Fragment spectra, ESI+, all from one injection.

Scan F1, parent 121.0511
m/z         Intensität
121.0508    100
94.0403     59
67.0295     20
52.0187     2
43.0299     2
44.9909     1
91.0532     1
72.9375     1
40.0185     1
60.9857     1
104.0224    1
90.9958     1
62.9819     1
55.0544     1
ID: C5H4N4, seen as [M+H]+. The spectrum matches Purine, c1ncc2nc[nH]c2n1 (MSI level 2). (Organoheterocyclic compounds / Imidazopyrimidines). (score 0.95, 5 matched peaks).
Peak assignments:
  121.0508: C5H5N4+ precursor
  94.0403: C4H4N3+ loss of HCN
  67.0295: C3H3N2+ loss of C2H2N2
  52.0187: C3H2N+ loss of C2H3N3
  40.0185: C2H2N+ loss of C3H3N3

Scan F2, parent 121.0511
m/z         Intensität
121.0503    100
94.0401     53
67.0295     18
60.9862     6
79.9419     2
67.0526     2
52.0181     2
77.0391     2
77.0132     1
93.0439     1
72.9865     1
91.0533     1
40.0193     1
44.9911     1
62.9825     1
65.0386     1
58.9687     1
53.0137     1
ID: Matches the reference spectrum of Purine. Formula C5H4N4, ion [M+H]+, structure c1ncc2nc[nH]c2n1. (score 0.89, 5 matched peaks).
Peak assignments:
  121.0503: C5H5N4+ precursor
  94.0401: C4H4N3+ loss of HCN
  77.0132: C4HN2+ loss of CH4N2
  67.0295: C3H3N2+ loss of C2H2N2
  52.0181: C3H2N+ loss of C2H3N3

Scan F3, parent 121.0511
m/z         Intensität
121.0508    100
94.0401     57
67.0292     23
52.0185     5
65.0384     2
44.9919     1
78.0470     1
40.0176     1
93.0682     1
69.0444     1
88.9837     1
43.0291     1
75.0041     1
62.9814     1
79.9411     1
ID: Level 2: Purine | C5H4N4 | [M+H]+ | c1nc2cncnc2[nH]1. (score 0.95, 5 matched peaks).
Peak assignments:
  121.0508: C5H5N4+ precursor
  94.0401: C4H4N3+ loss of HCN
  67.0292: C3H3N2+ loss of C2H2N2
  52.0185: C3H2N+ loss of C2H3N3
  40.0176: C2H2N+ loss of C3H3N3

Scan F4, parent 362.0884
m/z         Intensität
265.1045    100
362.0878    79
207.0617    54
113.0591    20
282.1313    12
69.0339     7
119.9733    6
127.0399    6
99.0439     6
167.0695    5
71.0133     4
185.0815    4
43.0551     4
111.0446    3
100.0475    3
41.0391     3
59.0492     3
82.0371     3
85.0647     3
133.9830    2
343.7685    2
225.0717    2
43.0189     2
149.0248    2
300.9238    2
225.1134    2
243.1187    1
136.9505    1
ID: topiramate, C12H21NO8S, [M+Na]+, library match (level 2). SMILES CC1(C)OC2COC3(COS(N)(=O)=O)OC(C)(C)OC3C2O1 Isomers are not excluded. (Dioxolopyrans). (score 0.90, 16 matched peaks).
Peak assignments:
  362.0878: C12H21NNaO8S+ precursor
  282.1313: C12H21NNaO5+ loss of SO3
  265.1045: C12H18NaO5+ loss of H3NO3S
  207.0617: C9H12NaO4+ loss of C3H9NO4S
  185.0815: C9H13O4+ loss of C3H8NNaO4S
  167.0695: C9H11O3+ loss of C3H10NNaO5S
  113.0591: C6H9O2+
  111.0446: C6H7O2+
  99.0439: C5H7O2+
  71.0133: C3H3O2+
  69.0339: C4H5O+
  59.0492: C3H7O+

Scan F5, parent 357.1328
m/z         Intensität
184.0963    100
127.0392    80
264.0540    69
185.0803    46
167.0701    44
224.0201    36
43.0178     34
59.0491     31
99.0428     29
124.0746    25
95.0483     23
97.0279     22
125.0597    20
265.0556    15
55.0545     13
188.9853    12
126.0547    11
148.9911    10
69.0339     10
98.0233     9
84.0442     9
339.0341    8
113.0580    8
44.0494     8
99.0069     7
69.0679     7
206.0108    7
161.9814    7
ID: C12H21NO8S, [M+NH4]+: topiramate or an isomer (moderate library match). C1(C)(C)OC2C3OC(C)(C)OC3COC2(COS(N)(=O)=O)O1. (Dioxolopyrans). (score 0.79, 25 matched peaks).
Peak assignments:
  264.0540: C9H14NO6S+ loss of C3H11NO2
  188.9853: C6H5O5S+ loss of C6H20N2O3
  185.0803: C9H13O4+ loss of C3H12N2O4S
  184.0963: C9H14NO3+ loss of C3H11NO5S
  167.0701: C9H11O3+ loss of C3H14N2O5S
  127.0392: C6H7O3+
  126.0547: C6H8NO2+
  125.0597: C7H9O2+
  99.0069: C4H3O3+
  97.0279: C5H5O2+
  95.0483: C6H7O+
  84.0442: C4H6NO+
  69.0339: C4H5O+
  59.0491: C3H7O+

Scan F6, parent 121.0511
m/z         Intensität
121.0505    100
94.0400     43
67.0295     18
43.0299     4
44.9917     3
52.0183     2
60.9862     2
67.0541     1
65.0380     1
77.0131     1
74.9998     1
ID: [M+H]+ of Purine (C5H4N4); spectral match. c1ncc2nc[nH]c2n1 A positional isomer or stereoisomer could give the same spectrum. (Organoheterocyclic compounds / Imidazopyrimidines). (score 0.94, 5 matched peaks).
Peak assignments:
  121.0505: C5H5N4+ precursor
  94.0400: C4H4N3+ loss of HCN
  77.0131: C4HN2+ loss of CH4N2
  67.0295: C3H3N2+ loss of C2H2N2
  52.0183: C3H2N+ loss of C2H3N3

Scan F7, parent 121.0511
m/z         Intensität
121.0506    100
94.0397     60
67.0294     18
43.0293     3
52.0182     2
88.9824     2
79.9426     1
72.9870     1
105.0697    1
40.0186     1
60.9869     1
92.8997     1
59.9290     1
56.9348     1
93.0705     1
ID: [M+H]+, C5H4N4, c1ncc2nc[nH]c2n1, Purine [level 2]. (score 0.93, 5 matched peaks).
Peak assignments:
  121.0506: C5H5N4+ precursor
  94.0397: C4H4N3+ loss of HCN
  67.0294: C3H3N2+ loss of C2H2N2
  52.0182: C3H2N+ loss of C2H3N3
  40.0186: C2H2N+ loss of C3H3N3

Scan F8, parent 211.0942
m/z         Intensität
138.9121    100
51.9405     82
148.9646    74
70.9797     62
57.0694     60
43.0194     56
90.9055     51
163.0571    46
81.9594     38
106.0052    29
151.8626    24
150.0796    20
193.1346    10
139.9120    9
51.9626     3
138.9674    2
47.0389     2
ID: Not annotated.

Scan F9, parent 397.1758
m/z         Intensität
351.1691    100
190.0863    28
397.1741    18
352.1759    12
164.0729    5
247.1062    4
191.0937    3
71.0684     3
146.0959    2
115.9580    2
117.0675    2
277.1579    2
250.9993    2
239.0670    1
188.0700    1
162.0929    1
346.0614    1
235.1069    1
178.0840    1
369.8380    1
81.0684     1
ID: Benazeprilat, O=C(O)CN1C(=O)C(NC(CCc2ccccc2)C(=O)O)CCc2ccccc21 or a close isomer (C22H24N2O5, [M+H]+). Likely class: Carboxylic acids and derivatives.
Candidates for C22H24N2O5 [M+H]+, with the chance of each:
  Benazeprilat, O=C(O)CN1C(=O)C(NC(CCc2ccccc2)C(=O)O)CCc2ccccc21: 97%
  not listed: 3%
Peak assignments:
  397.1741: C22H25N2O5+ precursor
  351.1691: C21H23N2O3+ loss of CH2O2
  190.0863: C11H12NO2+

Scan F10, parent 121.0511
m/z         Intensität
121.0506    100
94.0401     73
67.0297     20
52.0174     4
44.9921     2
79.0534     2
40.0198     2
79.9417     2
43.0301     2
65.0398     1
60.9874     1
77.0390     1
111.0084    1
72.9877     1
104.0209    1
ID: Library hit: Purine; C5H4N4; [M+H]+; c1ncc2nc[nH]c2n1. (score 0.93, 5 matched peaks).
Peak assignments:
  121.0506: C5H5N4+ precursor
  94.0401: C4H4N3+ loss of HCN
  67.0297: C3H3N2+ loss of C2H2N2
  52.0174: C3H2N+ loss of C2H3N3

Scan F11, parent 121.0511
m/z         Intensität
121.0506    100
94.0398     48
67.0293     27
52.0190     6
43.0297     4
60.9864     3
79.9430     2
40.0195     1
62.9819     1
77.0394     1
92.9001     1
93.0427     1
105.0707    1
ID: Neutral formula C5H4N4 ([M+H]+); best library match Purine, SMILES c1ncc2nc[nH]c2n1. Regioisomers cannot be ruled out by MS2. Belongs to Imidazopyrimidines. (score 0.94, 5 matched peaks).
Peak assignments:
  121.0506: C5H5N4+ precursor
  94.0398: C4H4N3+ loss of HCN
  67.0293: C3H3N2+ loss of C2H2N2
  52.0190: C3H2N+ loss of C2H3N3

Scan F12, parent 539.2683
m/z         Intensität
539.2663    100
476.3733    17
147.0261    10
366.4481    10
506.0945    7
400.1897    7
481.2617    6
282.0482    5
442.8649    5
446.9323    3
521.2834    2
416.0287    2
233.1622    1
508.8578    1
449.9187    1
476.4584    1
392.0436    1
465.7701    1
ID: Unknown.

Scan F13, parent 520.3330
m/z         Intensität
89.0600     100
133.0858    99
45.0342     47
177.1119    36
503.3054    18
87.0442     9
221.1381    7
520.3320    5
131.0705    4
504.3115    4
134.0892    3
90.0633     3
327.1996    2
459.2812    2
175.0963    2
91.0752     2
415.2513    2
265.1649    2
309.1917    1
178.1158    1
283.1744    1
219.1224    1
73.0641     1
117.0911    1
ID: [M+NH4]+ of C22H46O12: undecaethylene glycol, OCCOCCOCCOCCOCCOCCOCCOCCOCCOCCOCCO. Likely class: Organooxygen compounds.
Candidates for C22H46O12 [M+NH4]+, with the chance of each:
  undecaethylene glycol, OCCOCCOCCOCCOCCOCCOCCOCCOCCOCCOCCO: 94%
  not listed: 6%
Peak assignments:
  520.3320: C22H50NO12+ precursor
  503.3054: C22H47O12+ loss of NH3
  221.1381: C10H21O5+ (*CCOCCOCCOCCOCCO)
  177.1119: C8H17O4+ (*CCOCCOCCOCCO)
  133.0858: C6H13O3+ (*CCOCCOCCO)
  131.0705: C6H11O3+
  89.0600: C4H9O2+ (*CCOCCO)
  87.0442: C4H7O2+
  45.0342: C2H5O+

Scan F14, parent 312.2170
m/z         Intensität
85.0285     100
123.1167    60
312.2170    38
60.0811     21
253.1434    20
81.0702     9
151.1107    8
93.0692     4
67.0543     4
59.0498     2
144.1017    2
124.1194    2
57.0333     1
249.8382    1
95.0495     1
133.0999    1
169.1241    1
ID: Fragments are those of a acylcarnitine. Mass fits CAR 10:2, C17H29NO4, as [M+H]+.
Peak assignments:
  312.2170: C17H30NO4+ precursor
  253.1434: C14H21O4+ loss of C3H9N
  151.1107: C10H15O+ loss of C7H15NO3
  123.1167: C9H15+ loss of C8H15NO4
  93.0692: C7H9+
  85.0285: C4H5O2+
  81.0702: C6H9+
  60.0811: C3H10N+

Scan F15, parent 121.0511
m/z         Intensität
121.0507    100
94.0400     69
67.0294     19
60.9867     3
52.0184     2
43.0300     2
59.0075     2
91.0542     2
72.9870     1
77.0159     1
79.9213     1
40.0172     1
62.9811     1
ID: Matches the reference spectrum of Purine. Formula C5H4N4, ion [M+H]+, structure c1ncc2nc[nH]c2n1. Class: Organoheterocyclic compounds / Imidazopyrimidines. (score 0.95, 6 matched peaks).
Peak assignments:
  121.0507: C5H5N4+ precursor
  94.0400: C4H4N3+ loss of HCN
  67.0294: C3H3N2+ loss of C2H2N2
  52.0184: C3H2N+ loss of C2H3N3
  40.0172: C2H2N+ loss of C3H3N3

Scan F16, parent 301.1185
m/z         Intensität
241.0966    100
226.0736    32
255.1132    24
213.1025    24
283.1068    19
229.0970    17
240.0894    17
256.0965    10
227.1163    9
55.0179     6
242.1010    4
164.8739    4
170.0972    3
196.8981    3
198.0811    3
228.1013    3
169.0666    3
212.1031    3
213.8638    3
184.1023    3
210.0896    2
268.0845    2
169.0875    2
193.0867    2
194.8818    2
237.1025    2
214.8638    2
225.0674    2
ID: Ion C16H17N2O4+, likely [M+H]+ of C16H16N2O4; structure open.
Candidates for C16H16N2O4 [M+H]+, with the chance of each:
  C=CC1=C(C)C(=CC2=NC(=O)C(CCC(=O)O)=C2C)NC1=O: 16%
  not listed: 84%
Peak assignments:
  283.1068: C16H15N2O3+ loss of H2O
  256.0965: C15H14NO3+ loss of CH3NO
  255.1132: C15H15N2O2+ loss of CH2O2
  241.0966: C14H13N2O2+ loss of C2H4O2
  240.0894: C14H12N2O2+•
  229.0970: C13H13N2O2+ loss of C3H4O2
  226.0736: C13H10N2O2+•
  213.1025: C13H13N2O+ loss of C3H4O3
  55.0179: C3H3O+

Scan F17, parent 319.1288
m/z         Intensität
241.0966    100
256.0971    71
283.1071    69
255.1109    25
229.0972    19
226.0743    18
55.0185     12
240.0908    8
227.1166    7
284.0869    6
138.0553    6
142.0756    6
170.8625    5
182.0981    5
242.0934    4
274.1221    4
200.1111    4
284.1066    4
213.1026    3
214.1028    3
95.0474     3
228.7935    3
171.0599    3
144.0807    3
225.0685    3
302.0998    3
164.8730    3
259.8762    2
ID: Ion C16H19N2O5+, likely [M+H]+ of C16H18N2O5; structure open.
Candidates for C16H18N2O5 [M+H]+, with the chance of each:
  C=CC1=C(C)C(=O)NC1(O)C=C1NC(=O)C(CCC(=O)O)=C1C: 19%
  C=CC1=C(C)C(=O)NC1=CC1(O)NC(=O)C(CCC(=O)O)=C1C: 8%
  C=CC1=C(C)C(O)(C=C2NC(=O)C(CCC(=O)O)=C2C)NC1=O: 6%
  not listed: 67%
Peak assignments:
  283.1071: C16H15N2O3+ loss of 2 H2O
  256.0971: C15H14NO3+ loss of CH5NO2
  255.1109: C12H17NO5+•
  241.0966: C14H13N2O2+ loss of C2H6O3
  229.0972: C13H13N2O2+ loss of C3H6O3
  226.0743: C13H10N2O2+•
  138.0553: C7H8NO2+ loss of C9H11NO3
  55.0185: C3H3O+

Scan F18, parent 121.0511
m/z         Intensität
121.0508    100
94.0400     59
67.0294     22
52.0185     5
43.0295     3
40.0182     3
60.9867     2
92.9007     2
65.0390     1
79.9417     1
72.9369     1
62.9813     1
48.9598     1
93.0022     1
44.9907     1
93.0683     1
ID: Level 2: Purine | C5H4N4 | [M+H]+ | c1ncc2nc[nH]c2n1 Regioisomers cannot be ruled out by MS2. Class: Organoheterocyclic compounds / Imidazopyrimidines. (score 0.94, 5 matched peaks).
Peak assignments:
  121.0508: C5H5N4+ precursor
  94.0400: C4H4N3+ loss of HCN
  67.0294: C3H3N2+ loss of C2H2N2
  52.0185: C3H2N+ loss of C2H3N3
  40.0182: C2H2N+ loss of C3H3N3

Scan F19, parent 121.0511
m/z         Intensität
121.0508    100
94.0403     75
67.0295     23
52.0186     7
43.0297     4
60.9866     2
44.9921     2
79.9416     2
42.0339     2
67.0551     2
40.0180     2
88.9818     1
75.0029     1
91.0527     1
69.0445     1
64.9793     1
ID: C5H4N4, seen as [M+H]+. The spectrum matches Purine, c1ncc2nc[nH]c2n1 (MSI level 2). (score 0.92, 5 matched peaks).
Peak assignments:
  121.0508: C5H5N4+ precursor
  94.0403: C4H4N3+ loss of HCN
  67.0295: C3H3N2+ loss of C2H2N2
  52.0186: C3H2N+ loss of C2H3N3
  40.0180: C2H2N+ loss of C3H3N3

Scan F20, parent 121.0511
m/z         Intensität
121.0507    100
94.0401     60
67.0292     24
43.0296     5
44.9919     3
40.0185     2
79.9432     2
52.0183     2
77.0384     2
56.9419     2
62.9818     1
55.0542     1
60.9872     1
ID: Purine, C5H4N4, [M+H]+, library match (level 2). SMILES [nH]1cnc2cncnc12. (Imidazopyrimidines). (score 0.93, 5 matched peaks).
Peak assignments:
  121.0507: C5H5N4+ precursor
  94.0401: C4H4N3+ loss of HCN
  67.0292: C3H3N2+ loss of C2H2N2
  52.0183: C3H2N+ loss of C2H3N3
  40.0185: C2H2N+ loss of C3H3N3

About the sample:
Organism or sample type: Homo sapiens
Acquired on: 6545 Q-TOF LC/MS
Study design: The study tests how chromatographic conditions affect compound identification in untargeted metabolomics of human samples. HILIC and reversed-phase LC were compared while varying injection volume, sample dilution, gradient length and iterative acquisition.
Dose: 10 uL injection
Dataset: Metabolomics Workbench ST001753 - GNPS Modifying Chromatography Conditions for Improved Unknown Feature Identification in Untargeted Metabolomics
